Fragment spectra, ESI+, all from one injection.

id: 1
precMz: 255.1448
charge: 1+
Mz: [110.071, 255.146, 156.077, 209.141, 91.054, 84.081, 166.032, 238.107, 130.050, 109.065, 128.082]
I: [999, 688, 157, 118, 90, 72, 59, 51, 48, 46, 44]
annotation: ["C5H8N3+", "C11H19N4O3+ precursor", "C6H10N3O2+ loss of C5H9NO", "C10H17N4O+ loss of CH2O2", "C7H7+", "C5H10N+", null, null, "C5H8NO3+", "C7H9O+", "C5H10N3O+"]
Annotation: C11H19N4O3+; most likely C11H18N4O3 as [M+H]+. No structure assigned. Likely class: Carboxylic acids and derivatives. Confidence 0.97. RT = 113 s

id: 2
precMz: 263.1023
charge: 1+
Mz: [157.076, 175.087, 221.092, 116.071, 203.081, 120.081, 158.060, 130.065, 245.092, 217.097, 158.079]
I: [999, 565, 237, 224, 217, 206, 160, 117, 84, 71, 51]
annotation: ["C10H9N2+", "C10H11N2O+ loss of C3H4O3", "C11H13N2O3+ loss of C2H2O", "C5H10NO2+", "C11H11N2O2+ loss of C2H4O2", "C8H10N+", "C10H8NO+", "C9H8N+", "C13H13N2O3+ loss of H2O", "C12H13N2O2+ loss of CH2O2", null]
Annotation: C13H15N2O4+; most likely C13H14N2O4 as [M+H]+. No structure assigned. Confidence 0.99. RT = 116 s.
Possible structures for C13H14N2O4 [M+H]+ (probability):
CC(=O)N1C(C(=O)O)CC2(O)c3ccccc3NC12, p=40%
2-acetamido-3-(2-oxo-1,3-dihydroindol-3-yl)propanoic acid, CC(=O)NC(CC1C(=O)Nc2ccccc21)C(=O)O, p=16%
something else, p=44%

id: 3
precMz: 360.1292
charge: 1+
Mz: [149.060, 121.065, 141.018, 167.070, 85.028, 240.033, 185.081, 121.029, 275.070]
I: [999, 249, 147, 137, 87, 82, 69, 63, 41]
annotation: ["C9H9O2+", "C8H9O+", "C6H5O4+", "C9H11O3+", "C4H5O2+", null, "C9H13O4+", "C7H5O2+", null]
Annotation: C15H22NO9+; most likely C15H18O9 as [M+NH4]+. No structure assigned. Likely class: Organooxygen compounds. Confidence 0.91. RT = 117 s.
Possible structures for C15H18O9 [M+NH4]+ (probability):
O=C(CCc1cccc(O)c1)OC1OC(C(=O)O)C(O)C(O)C1O, p=10%
something else, p=90%

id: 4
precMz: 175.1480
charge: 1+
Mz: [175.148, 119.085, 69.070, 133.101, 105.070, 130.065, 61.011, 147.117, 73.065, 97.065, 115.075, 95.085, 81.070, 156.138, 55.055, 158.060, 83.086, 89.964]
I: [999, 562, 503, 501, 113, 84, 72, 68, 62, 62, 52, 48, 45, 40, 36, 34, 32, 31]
annotation: ["C13H19+ precursor", "C9H11+ loss of C4H8", "C5H9+", "C10H13+ loss of C3H6", "C8H9+ loss of C5H10", null, null, "C11H15+ loss of C2H4", null, null, null, "C7H11+ loss of C6H8", "C6H9+ loss of C7H10", null, "C4H7+", null, "C6H11+ loss of C7H8", null]
Annotation: Composition C13H19+; not identified further. Confidence 0.98. RT = 118 s

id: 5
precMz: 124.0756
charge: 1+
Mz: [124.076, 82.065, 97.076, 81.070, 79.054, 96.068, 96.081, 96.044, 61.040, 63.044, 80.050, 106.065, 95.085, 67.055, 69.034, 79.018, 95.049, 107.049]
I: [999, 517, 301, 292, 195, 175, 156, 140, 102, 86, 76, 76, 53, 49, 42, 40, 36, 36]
annotation: ["C7H10NO+ precursor", "C5H8N+ loss of C2H2O", null, "C6H9+ loss of HNCO", "C6H7+ loss of CH3NO", null, "C6H10N+ loss of CO", "C5H6NO+ loss of C2H4", null, null, "C5H6N+ loss of C2H4O", "C7H8N+ loss of H2O", null, "C5H7+ loss of C2H3NO", "C4H5O+ loss of C3H5N", "C5H3O+ loss of C2H7N", "C6H7O+ loss of CH3N", "C7H7O+ loss of NH3"]
Annotation: Composition C7H10NO+; not identified further. Confidence 0.98. RT = 118 s

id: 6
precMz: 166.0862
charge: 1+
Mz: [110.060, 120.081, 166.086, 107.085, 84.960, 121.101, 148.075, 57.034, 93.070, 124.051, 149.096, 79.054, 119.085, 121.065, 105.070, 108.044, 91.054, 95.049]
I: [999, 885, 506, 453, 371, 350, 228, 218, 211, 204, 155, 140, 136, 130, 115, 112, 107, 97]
annotation: ["C6H8NO+ loss of C3H4O", "C8H10N+ loss of CH2O2", "C9H12NO2+ precursor", "C8H11+ loss of CHNO2", null, null, "C9H10NO+ loss of H2O", "C3H5O+", "C7H9+ loss of C2H3NO2", null, null, "C6H7+ loss of C3H5NO2", null, "C8H9O+ loss of CH3NO", "C8H9+ loss of CH3NO2", "C6H6NO+ loss of C3H6O", "C7H7+ loss of C2H5NO2", "C6H7O+ loss of C3H5NO"]
Annotation: C9H12NO2+; most likely C9H11NO2 as [M+H]+. No structure assigned. Confidence 1.00. RT = 119 s.
Possible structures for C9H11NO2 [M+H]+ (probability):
parapropamol, CCC(=O)Nc1ccc(O)cc1, p=23%
Phenylalanine, NC(Cc1ccccc1)C(=O)O, p=7%
something else, p=70%

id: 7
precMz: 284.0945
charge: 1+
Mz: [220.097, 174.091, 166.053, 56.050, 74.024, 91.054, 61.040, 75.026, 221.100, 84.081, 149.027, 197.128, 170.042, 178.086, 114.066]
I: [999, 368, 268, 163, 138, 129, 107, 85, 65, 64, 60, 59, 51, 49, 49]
annotation: ["C12H14NO3+ loss of CH4OS", "C11H12NO+", "C5H12NO3S+", "C3H6N+", "C2H4NO2+", "C7H7+", null, "C3H7S+", null, "C5H10N+", "C5H9O3S+", null, null, "C10H12NO2+", null]
Annotation: C13H18NO4S+; most likely C13H17NO4S as [M+H]+. No structure assigned. Confidence 0.99. RT = 120 s.
Possible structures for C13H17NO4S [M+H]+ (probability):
4-methylsulfinyl-2-[(2-phenylacetyl)amino]butanoic acid, CS(=O)CCC(NC(=O)Cc1ccccc1)C(=O)O (in silico), p=22%
something else, p=78%

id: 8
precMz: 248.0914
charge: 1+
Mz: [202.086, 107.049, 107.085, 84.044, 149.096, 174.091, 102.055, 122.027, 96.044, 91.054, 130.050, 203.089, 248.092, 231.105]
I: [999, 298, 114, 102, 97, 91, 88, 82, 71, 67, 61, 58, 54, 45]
annotation: ["C12H12NO2+ loss of CH2O2", "C7H7O+", "C8H11+", "C4H6NO+", "C10H13O+ loss of C3HNO3", "C11H12NO+ loss of C2H2O3", "C4H8NO2+", null, "C5H6NO+", "C7H7+", "C5H8NO3+", null, "C13H14NO4+ precursor", null]
Annotation: C13H14NO4+; most likely C13H13NO4 as [M+H]+. No structure assigned. Confidence 0.72. RT = 120 s

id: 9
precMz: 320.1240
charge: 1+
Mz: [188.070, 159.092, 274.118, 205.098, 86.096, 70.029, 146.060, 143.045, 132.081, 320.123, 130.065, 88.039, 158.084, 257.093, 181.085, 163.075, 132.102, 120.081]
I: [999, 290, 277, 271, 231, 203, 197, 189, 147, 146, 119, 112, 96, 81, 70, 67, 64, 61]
annotation: ["C11H10NO2+", "C10H11N2+", "C14H16N3O3+ loss of CH2O2", "C11H13N2O2+", "C5H12N+", "C3H4NO+", "C9H8NO+", "C5H7N2O3+", "C9H10N+", "C15H18N3O5+ precursor", "C9H8N+", "C3H6NO2+", null, "C14H13N2O3+ loss of CH5NO2", "C10H13O3+", "C10H11O2+", null, "C8H10N+"]
Annotation: C15H18N3O5+; most likely C15H17N3O5 as [M+H]+. No structure assigned. Likely class: Carboxylic acids and derivatives. Confidence 0.97. RT = 121 s.
Possible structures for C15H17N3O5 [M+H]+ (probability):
aspartyltryptophan, NC(CC(=O)O)C(=O)NC(Cc1c[nH]c2ccccc12)C(=O)O, p=44%
something else, p=56%

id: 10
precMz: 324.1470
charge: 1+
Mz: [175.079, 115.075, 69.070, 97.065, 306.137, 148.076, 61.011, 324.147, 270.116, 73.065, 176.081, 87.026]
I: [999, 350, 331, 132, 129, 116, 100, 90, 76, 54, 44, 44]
annotation: ["C8H15O2S+", "C6H11O2+", "C5H9+", "C6H9O+", "C13H24NO5S+ loss of H2O", "C9H10NO+", "C2H5S+", "C13H26NO6S+ precursor", "C13H20NO3S+ loss of 3 H2O", "C4H9O+", null, "C4H7S+"]
Annotation: Best formula C13H25NO6S as [M+H]+; not identified further. RT = 121 s

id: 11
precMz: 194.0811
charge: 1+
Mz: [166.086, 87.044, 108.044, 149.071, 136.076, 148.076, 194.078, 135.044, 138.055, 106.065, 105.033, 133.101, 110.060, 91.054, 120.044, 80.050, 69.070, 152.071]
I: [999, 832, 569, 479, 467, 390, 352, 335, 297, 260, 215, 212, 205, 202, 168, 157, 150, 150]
annotation: ["C9H12NO2+ loss of CO", "C4H7O2+", "C6H6NO+ loss of C4H6O2", null, "C8H10NO+ loss of C2H2O2", "C9H10NO+ loss of CH2O2", null, "C8H7O2+ loss of C2H5NO", "C7H8NO2+ loss of C3H4O", "C7H8N+ loss of C3H4O3", "C7H5O+ loss of C3H7NO2", null, "C6H8NO+ loss of C4H4O2", "C7H7+", "C7H6NO+ loss of C3H6O2", "C5H6N+", "C5H9+", "C8H10NO2+ loss of C2H2O"]
Annotation: C10H12NO3+; most likely C10H11NO3 as [M+H]+. No structure assigned. Confidence 0.78. RT = 123 s.
Possible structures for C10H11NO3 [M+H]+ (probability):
Phenylacetylglycine, O=C(O)CNC(=O)Cc1ccccc1, p=26%
something else, p=74%

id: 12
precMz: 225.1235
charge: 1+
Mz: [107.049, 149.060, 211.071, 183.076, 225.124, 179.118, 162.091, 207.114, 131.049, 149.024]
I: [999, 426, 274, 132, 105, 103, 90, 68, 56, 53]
annotation: ["C7H7O+", "C9H9O2+ loss of C2H8N2O", null, "C8H11N2O3+ loss of C3H6", "C11H17N2O3+ precursor", "C10H15N2O+ loss of CH2O2", "C10H12NO+ loss of CH5NO2", "C11H15N2O2+ loss of H2O", "C9H7O+ loss of C2H10N2O2", null]
Annotation: Composition C11H17N2O3+; not identified further. Confidence 0.98. RT = 123 s

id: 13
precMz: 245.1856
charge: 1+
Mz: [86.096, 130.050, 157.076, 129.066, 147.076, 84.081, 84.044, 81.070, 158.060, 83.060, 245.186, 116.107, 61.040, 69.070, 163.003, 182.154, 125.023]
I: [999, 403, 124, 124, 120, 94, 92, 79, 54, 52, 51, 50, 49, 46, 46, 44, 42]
annotation: ["C5H12N+", "C5H8NO3+", null, "C5H9N2O2+", "C5H11N2O3+ loss of C7H14", "C5H10N+", "C4H6NO+", "C6H9+", null, "C4H7N2+", "C12H25N2O3+ precursor", "C6H14NO+", null, "C5H9+", null, "C11H20NO+ loss of CH5NO2", "C6H5O3+"]
Annotation: C12H25N2O3+; most likely C12H24N2O3 as [M+H]+. No structure assigned. Likely class: Carboxylic acids and derivatives. Confidence 0.95. RT = 123 s

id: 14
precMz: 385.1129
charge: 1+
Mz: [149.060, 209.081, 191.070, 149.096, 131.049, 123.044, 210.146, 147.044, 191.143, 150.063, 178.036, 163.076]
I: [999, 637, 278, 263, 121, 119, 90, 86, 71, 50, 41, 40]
annotation: ["C9H9O2+", "C11H13O4+", "C11H11O3+", "C10H13O+", "C9H7O+", "C7H7O2+", null, "C9H7O2+", "C13H19O+", null, null, "C10H11O2+"]
Annotation: Composition C17H21O10+; not identified further. Confidence 0.99. RT = 124 s

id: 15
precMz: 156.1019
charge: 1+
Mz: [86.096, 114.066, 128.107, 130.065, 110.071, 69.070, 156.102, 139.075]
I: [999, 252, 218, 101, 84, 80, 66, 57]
annotation: ["C5H12N+ loss of C3H2O2", null, "C7H14NO+ loss of CO", null, null, "C5H9+ loss of C3H5NO2", "C8H14NO2+ precursor", "C8H11O2+ loss of NH3"]
Annotation: Composition C8H14NO2+; not identified further. Confidence 1.00. RT = 124 s.
Possible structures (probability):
N-Acetyl-allo-isoleucine, CCC(C)C(NC(C)=O)C(=O)O as [M+H-H2O]+, p=12%
4-butyl-2-methyl-4H-1,3-oxazol-5-one, CCCCC1N=C(C)OC1=O as [M+H]+, p=7%
N-acetyl-l-leucine, CC(=O)NC(CC(C)C)C(=O)O as [M+H-H2O]+, p=6%
4-[(2S)-butan-2-yl]-2-methyl-4H-1,3-oxazol-5-one, CCC(C)C1N=C(C)OC1=O as [M+H]+, p=5%
2-methyl-4-(2-methylpropyl)-4H-1,3-oxazol-5-one, CC1=NC(CC(C)C)C(=O)O1 as [M+H]+, p=4%
something else, p=66%

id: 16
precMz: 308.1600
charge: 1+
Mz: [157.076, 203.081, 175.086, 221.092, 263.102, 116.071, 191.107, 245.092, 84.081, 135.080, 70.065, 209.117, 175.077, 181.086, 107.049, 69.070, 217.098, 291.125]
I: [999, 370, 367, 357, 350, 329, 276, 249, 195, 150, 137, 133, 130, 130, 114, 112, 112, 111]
annotation: ["C10H9N2+", "C11H11N2O2+", "C10H11N2O+", "C11H13N2O3+ loss of C4H9NO", "C13H15N2O4+ loss of C2H7N", "C5H10NO2+", "C12H15O2+", "C13H13N2O3+ loss of C2H9NO", "C5H10N+", "C9H11O+", "C4H8N+", "C12H17O3+ loss of C3H5N3O", null, "C10H13O3+", "C7H7O+", "C5H9+", "C12H13N2O2+ loss of C3H9NO2", null]
Annotation: Formula only (level 4): C15H21N3O4, [M+H]+. RT = 125 s

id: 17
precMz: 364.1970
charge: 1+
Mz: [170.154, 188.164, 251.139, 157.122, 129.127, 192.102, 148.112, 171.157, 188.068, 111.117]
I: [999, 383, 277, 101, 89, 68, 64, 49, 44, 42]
annotation: ["C10H20NO+", "C10H22NO2+", null, "C9H17O2+", "C8H17O+", "C11H14NO2+", "C10H14N+", null, null, "C8H15+"]
Annotation: C16H30NO8+; most likely C16H29NO8 as [M+H]+. No structure assigned. Confidence 0.92. RT = 125 s

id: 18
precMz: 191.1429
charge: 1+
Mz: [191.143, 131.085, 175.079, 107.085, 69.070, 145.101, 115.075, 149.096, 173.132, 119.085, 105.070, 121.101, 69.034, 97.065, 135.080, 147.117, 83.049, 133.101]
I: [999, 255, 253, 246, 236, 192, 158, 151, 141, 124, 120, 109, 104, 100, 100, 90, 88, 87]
annotation: ["C13H19O+ precursor", "C10H11+ loss of C3H8O", null, "C8H11+ loss of C5H8O", "C5H9+", "C11H13+ loss of C2H6O", null, "C10H13O+ loss of C3H6", "C13H17+ loss of H2O", "C9H11+ loss of C4H8O", "C8H9+ loss of C5H10O", "C9H13+ loss of C4H6O", "C4H5O+", "C6H9O+ loss of C7H10", "C9H11O+ loss of C4H8", "C11H15+ loss of C2H4O", "C5H7O+", "C10H13+ loss of C3H6O"]
Annotation: Composition C13H19O+; not identified further. Confidence 1.00. RT = 125 s

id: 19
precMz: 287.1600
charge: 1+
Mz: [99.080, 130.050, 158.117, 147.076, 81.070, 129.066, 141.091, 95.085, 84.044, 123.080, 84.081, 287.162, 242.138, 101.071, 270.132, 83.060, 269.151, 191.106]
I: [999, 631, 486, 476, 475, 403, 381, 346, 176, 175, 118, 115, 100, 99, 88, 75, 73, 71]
annotation: ["C6H11O+", "C5H8NO3+", "C8H16NO2+", "C5H11N2O3+", "C6H9+", "C5H9N2O2+", "C8H13O2+", "C7H11+", "C4H6NO+", "C8H11O+", "C5H10N+", "C13H23N2O5+ precursor", "C12H20NO4+ loss of CH3NO", "C4H9N2O+", "C13H20NO5+ loss of NH3", "C4H7N2+", null, "C12H15O2+ loss of CH8N2O3"]
Annotation: C13H23N2O5+; most likely C13H22N2O5 as [M+H]+. No structure assigned. Likely class: Carboxylic acids and derivatives. Confidence 0.96. RT = 127 s

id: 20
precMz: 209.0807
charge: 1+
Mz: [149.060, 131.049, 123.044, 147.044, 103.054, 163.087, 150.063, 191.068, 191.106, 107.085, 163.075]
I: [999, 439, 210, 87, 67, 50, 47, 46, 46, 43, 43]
annotation: ["C9H9O2+ loss of C2H4O2", "C9H7O+ loss of C2H6O3", "C7H7O2+ loss of C4H6O2", "C9H7O2+ loss of C2H6O2", "C8H7+", null, null, null, null, "C8H11+", "C10H11O2+ loss of CH2O2"]
Annotation: Composition C11H13O4+; not identified further. Confidence 1.00. RT = 128 s

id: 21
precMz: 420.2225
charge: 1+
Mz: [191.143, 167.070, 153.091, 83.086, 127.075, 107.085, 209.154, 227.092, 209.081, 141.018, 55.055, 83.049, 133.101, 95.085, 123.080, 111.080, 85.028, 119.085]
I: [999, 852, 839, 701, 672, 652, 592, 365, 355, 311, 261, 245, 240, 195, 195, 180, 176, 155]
annotation: ["C13H19O+", "C9H11O3+", "C9H13O2+", "C6H11+", "C7H11O2+", "C8H11+", "C13H21O2+", "C11H15O5+", "C11H13O4+", "C6H5O4+", "C4H7+", "C5H7O+", "C10H13+", "C7H11+", "C8H11O+", "C7H11O+", "C4H5O2+", "C9H11+"]
Annotation: C19H34NO9+; most likely C19H30O9 as [M+NH4]+. No structure assigned. Confidence 0.92. RT = 129 s

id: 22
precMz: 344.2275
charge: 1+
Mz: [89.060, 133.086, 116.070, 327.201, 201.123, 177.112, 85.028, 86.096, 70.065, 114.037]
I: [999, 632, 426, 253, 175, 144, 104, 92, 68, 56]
annotation: ["C4H9O2+", "C6H13O3+", null, "C14H31O8+ loss of NH3", null, "C8H17O4+", "C4H5O2+", null, null, null]
Annotation: Composition C14H34NO8+; not identified further. Likely class: Organooxygen compounds. Confidence 1.00. RT = 129 s

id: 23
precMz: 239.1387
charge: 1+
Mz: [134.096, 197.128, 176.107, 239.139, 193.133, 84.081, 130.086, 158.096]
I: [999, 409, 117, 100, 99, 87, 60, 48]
annotation: ["C9H12N+", "C10H17N2O2+ loss of C2H2O", "C11H14NO+ loss of CH5NO2", "C12H19N2O3+ precursor", "C11H17N2O+ loss of CH2O2", "C5H10N+", "C6H12NO2+", "C11H12N+ loss of CH7NO3"]
Annotation: C12H19N2O3+; most likely C12H18N2O3 as [M+H]+. No structure assigned. Likely class: Carboxylic acids and derivatives. Confidence 1.00. RT = 130 s.
Possible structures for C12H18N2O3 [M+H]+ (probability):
CC(=O)NC(CCCCn1cccc1)C(=O)O (in silico), p=13%
CC(=O)c1cccn1CCCCC(N)C(=O)O (in silico), p=6%
something else, p=81%

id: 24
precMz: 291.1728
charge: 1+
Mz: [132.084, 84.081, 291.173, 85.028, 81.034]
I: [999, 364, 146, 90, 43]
annotation: ["C6H14NS+", "C5H10N+", "C13H27N2O3S+ precursor", null, null]
Annotation: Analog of Met-Leu (CSCCC(N)C(=O)NC(CC(C)C)C(=O)O); mass difference +28.0313, +C2H4. So [M+H]+ of C13H26N2O3S. Treat the relationship as a lead only. RT = 130 s

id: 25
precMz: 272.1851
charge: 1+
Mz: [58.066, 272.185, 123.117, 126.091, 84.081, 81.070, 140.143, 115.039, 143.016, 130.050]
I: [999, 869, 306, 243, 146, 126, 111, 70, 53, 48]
annotation: ["C3H8N+", "C14H26NO4+ precursor", "C9H15+", "C7H12NO+", "C5H10N+", "C6H9+", "C9H18N+", "C5H7O3+", null, "C5H8NO3+"]
Annotation: C14H26NO4+; most likely C14H25NO4 as [M+H]+. No structure assigned. Confidence 0.96. RT = 130 s.
Possible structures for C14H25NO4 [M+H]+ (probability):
CC1(C)CC(OC(=O)CCCC(=O)O)CC(C)(C)N1, p=23%
COC(=O)CCC(=O)OC1CC(C)(C)NC(C)(C)C1, p=13%
CC(CC(=O)OC1CC(C)(C)NC(C)(C)C1)C(=O)O, p=4%
something else, p=60%

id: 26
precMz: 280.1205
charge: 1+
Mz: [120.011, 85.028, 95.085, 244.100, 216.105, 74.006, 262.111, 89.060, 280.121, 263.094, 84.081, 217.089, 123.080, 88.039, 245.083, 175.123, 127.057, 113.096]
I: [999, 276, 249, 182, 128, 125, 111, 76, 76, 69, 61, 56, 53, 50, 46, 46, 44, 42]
annotation: ["C3H6NO2S+", "C4H5O2+", "C7H11+", "C11H18NO3S+ loss of 2 H2O", "C10H18NO2S+ loss of CH2O2 + H2O", "C2H4NS+", "C11H20NO4S+ loss of H2O", "C4H9O2+", "C11H22NO5S+ precursor", "C11H19O5S+ loss of NH3", "C5H10N+", "C10H17O3S+ loss of CH5NO2", "C8H11O+", "C3H6NO2+", null, null, "C7H11S+", "C7H13O+"]
Annotation: C11H22NO5S+; most likely C11H21NO5S as [M+H]+. No structure assigned. Likely class: Carboxylic acids and derivatives. Confidence 0.89. RT = 131 s.
Possible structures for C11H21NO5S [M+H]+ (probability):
CCCCCC(O)C(SCC(N)C(=O)O)C(=O)O (in silico), p=15%
something else, p=85%

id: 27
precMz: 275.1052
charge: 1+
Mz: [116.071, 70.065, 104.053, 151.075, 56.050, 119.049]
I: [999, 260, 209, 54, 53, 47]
annotation: ["C5H10NO2+", "C4H8N+", "C4H10NS+", "C9H11O2+", "C3H6N+", "C8H7O+"]
Annotation: C11H19N2O4S+; most likely C11H18N2O4S as [M+H]+. No structure assigned. Likely class: Carboxylic acids and derivatives. Confidence 0.98. RT = 131 s.
Possible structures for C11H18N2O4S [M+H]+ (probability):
CSCCC(NC=O)C(=O)N1CCCC1C(=O)O (in silico), p=23%
something else, p=77%

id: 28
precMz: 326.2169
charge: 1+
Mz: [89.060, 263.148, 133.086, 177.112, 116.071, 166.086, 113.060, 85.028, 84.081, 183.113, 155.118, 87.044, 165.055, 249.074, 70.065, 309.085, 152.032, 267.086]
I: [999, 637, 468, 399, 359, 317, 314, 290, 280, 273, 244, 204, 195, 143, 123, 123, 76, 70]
annotation: ["C4H9O2+", "C12H23O6+ loss of C2H9NO", "C6H13O3+", "C8H17O4+", "C5H10NO2+", "C9H12NO2+", "C6H9O2+", "C4H5O2+", "C5H10N+", null, null, "C4H7O2+", "C9H9O3+", null, "C4H8N+", null, null, null]
Annotation: Composition C14H32NO7+; not identified further. Another ion of the same compound would help confirm this. Confidence 0.95. RT = 132 s

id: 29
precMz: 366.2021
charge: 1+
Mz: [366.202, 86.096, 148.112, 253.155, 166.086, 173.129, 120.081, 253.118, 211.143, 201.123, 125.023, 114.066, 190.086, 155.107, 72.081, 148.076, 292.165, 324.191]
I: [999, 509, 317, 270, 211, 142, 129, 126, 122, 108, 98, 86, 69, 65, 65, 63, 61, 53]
annotation: ["C18H28N3O5+ precursor", "C5H12N+", "C10H14N+", "C13H21N2O3+", "C9H12NO2+", "C8H17N2O2+", "C8H10N+", "C12H17N2O4+", "C11H19N2O2+", "C9H17N2O3+", "C6H5O3+", "C4H8N3O+", "C11H12NO2+", "C9H15O2+", "C4H10N+", "C9H10NO+", "C15H22N3O3+ loss of C3H6O2", "C16H26N3O4+ loss of C2H2O"]
Annotation: C18H28N3O5+; most likely C18H27N3O5 as [M+H]+. No structure assigned. Confidence 0.82. RT = 132 s.
Possible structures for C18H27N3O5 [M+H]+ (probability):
Leu-Ser-Phe, CC(C)CC(N)C(=O)NC(CO)C(=O)NC(Cc1ccccc1)C(=O)O, p=19%
Ser-Leu-Phe, CC(C)CC(NC(=O)C(N)CO)C(=O)NC(Cc1ccccc1)C(=O)O, p=15%
Ile-Ser-Phe, CCC(C)C(N)C(=O)NC(CO)C(=O)NC(Cc1ccccc1)C(=O)O, p=10%
CC(C)CC(NC(=O)C(O)CN)C(=O)NC(Cc1ccccc1)C(=O)O, p=7%
Ser-Ile-Phe, CCC(C)C(NC(=O)C(N)CO)C(=O)NC(Cc1ccccc1)C(=O)O, p=7%
something else, p=42%

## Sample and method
Species: Homo sapiens
MS platform: Q Exactive
This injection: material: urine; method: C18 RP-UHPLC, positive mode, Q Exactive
Data set: IIN - Seed Urine Data
